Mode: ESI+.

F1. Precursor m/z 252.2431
98.0965;52 C6H12N+, 113.1074;19, 138.1277;89 C9H16N+, 140.1433;999 C9H18N+, 153.1384;467 C9H17N2+, 155.1542;54 C9H19N2+, 180.1744;117 C12H22N+, 195.1852;202 C12H23N2+, 235.2163;26, 252.2437;151 C15H30N3+ (precursor)
Identity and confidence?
Likely formula C15H29N3 ([M+H]+, ion C15H30N3+). RT = 42.6 min

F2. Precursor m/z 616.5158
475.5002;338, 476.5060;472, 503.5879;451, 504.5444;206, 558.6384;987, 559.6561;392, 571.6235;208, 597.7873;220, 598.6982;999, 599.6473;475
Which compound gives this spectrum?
Not annotated. RT = 42.7 min

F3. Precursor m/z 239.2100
98.0964;114 C6H12N+, 124.1120;143 C8H14N+, 125.0960;131 C8H13O+, 138.1276;116 C9H16N+, 139.1116;161 C9H15O+, 164.1432;127 C11H18N+, 182.1536;698 C11H20NO+, 196.1692;212 C12H22NO+, 222.1849;247 C14H24NO+, 239.2114;999 C14H27N2O+ (precursor)
Annotation?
The ion is C14H27N2O+. RT = 42.8 min

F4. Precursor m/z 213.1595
95.0855;29, 96.0809;94 C6H10N+, 98.0965;687 C6H12N+, 112.1121;473 C7H14N+, 113.1073;27, 114.0913;39, 138.1276;223 C9H16N+, 153.1384;999 C9H17N2+, 156.1381;26, 213.1592;363 C11H21N2O2+ (precursor)
What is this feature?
Likely formula C11H20N2O2 ([M+H]+, ion C11H21N2O2+). RT = 42.9 min

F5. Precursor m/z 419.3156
95.0856;77 C7H11+, 97.1011;52 C7H13+, 109.1012;133 C8H13+, 111.1171;45 C8H15+, 121.1009;36, 123.1167;105 C9H15+, 135.0804;41 C9H11O+, 149.0232;999 C8H5O3+, 149.0597;243 C9H9O2+, 179.1067;37
Best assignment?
Likely formula C26H42O4 ([M+H]+, ion C26H43O4+). Likely class: Benzene and substituted derivatives. RT = 43.2 min.
Chance of each structure for C26H42O4 [M+H]+: Diisononyl phthalate, CC(C)CCCCCCOC(=O)c1ccccc1C(=O)OCCCCCCC(C)C 0.24; 2-(16-methylheptadecoxycarbonyl)benzoic acid, CC(C)CCCCCCCCCCCCCCCOC(=O)c1ccccc1C(=O)O 0.07; 2-octadecoxycarbonylbenzoic acid, CCCCCCCCCCCCCCCCCCOC(=O)c1ccccc1C(=O)O 0.06; Octyl decyl phthalate, CCCCCCCCCCOC(=O)c1ccccc1C(=O)OCCCCCCCC 0.04; bis(2,3-dimethylheptan-2-yl) benzene-1,2-dicarboxylate, CCCCC(C)C(C)(C)OC(=O)c1ccccc1C(=O)OC(C)(C)C(C)CCCC 0.03; something else 0.56

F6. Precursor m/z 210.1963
96.0809;34, 98.0964;196 C6H12N+, 113.1074;138 C6H13N2+, 138.1276;453 C9H16N+, 148.1120;27, 150.0912;30, 153.1384;999 C9H17N2+, 192.1384;24, 193.1693;75 C12H21N2+, 210.1959;207 C12H24N3+ (precursor)
Best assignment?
Likely formula C12H23N3 ([M+H]+, ion C12H24N3+). RT = 43.7 min

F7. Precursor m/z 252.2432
98.0964;45 C6H12N+, 113.1073;21, 138.1276;97 C9H16N+, 140.1433;999 C9H18N+, 153.1385;491 C9H17N2+, 155.1541;58 C9H19N2+, 180.1744;142 C12H22N+, 195.1853;166 C12H23N2+, 235.2168;16, 252.2437;223 C15H30N3+ (precursor)
Identity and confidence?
Likely formula C15H29N3 ([M+H]+, ion C15H30N3+). RT = 43.7 min

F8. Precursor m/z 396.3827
111.0805;233 C7H11O+, 129.0910;68 C7H13O2+, 268.3000;173 C18H38N+, 284.3311;180 C19H42N+, 294.3154;419 C20H40N+, 338.3416;524 C22H44NO+, 340.2118;150, 354.3724;90 C23H48NO+, 378.3732;999 C25H48NO+, 396.3845;492 C25H50NO2+ (precursor)
What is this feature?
Ion C25H50NO2+; neutral C25H49NO2, RDBE 2; structure open. RT = 43.8 min

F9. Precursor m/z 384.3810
97.1012;37, 103.0754;127 C5H11O2+, 300.3254;57 C19H42NO+, 301.3293;41, 323.3306;381 C22H43O+, 324.3622;355 C22H46N+, 342.3728;999 C22H48NO+, 354.3726;94 C23H48NO+, 366.3726;447 C24H48NO+, 384.3837;793 C24H50NO2+ (precursor)
What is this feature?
Ion formula probably C24H50NO2+. RT = 43.8 min

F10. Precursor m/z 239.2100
98.0965;117 C6H12N+, 124.1119;121 C8H14N+, 125.0960;133 C8H13O+, 138.1275;111 C9H16N+, 139.1116;148 C9H15O+, 164.1432;124 C11H18N+, 182.1536;659 C11H20NO+, 196.1691;211 C12H22NO+, 222.1848;230 C14H24NO+, 239.2113;999 C14H27N2O+ (precursor)
What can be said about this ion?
The ion is C14H27N2O+. RT = 44.0 min

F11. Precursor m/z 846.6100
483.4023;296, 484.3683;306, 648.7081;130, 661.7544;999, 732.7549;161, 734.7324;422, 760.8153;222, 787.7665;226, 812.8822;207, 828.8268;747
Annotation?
Unknown. RT = 44.3 min

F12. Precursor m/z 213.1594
96.0809;98 C6H10N+, 98.0965;641 C6H12N+, 100.1121;26, 112.1121;430 C7H14N+, 113.1073;33, 114.0913;45 C6H12NO+, 138.1276;214 C9H16N+, 153.1384;999 C9H17N2+, 156.1381;28, 213.1592;375 C11H21N2O2+ (precursor)
What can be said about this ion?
Likely formula C11H20N2O2 ([M+H]+, ion C11H21N2O2+). RT = 44.6 min

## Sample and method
Sample origin: Homo sapiens
Mass spectrometer: LTQ Orbitrap Velos
Study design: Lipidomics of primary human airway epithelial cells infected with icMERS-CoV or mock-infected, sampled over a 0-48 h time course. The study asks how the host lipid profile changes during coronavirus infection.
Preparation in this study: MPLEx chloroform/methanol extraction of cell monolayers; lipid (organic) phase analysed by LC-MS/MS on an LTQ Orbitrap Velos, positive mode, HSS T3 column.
Time: 48 h
Method: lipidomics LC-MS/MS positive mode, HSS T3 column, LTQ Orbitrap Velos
Treatment: icMERS-CoV infection
Material: primary human airway epithelial cells
Data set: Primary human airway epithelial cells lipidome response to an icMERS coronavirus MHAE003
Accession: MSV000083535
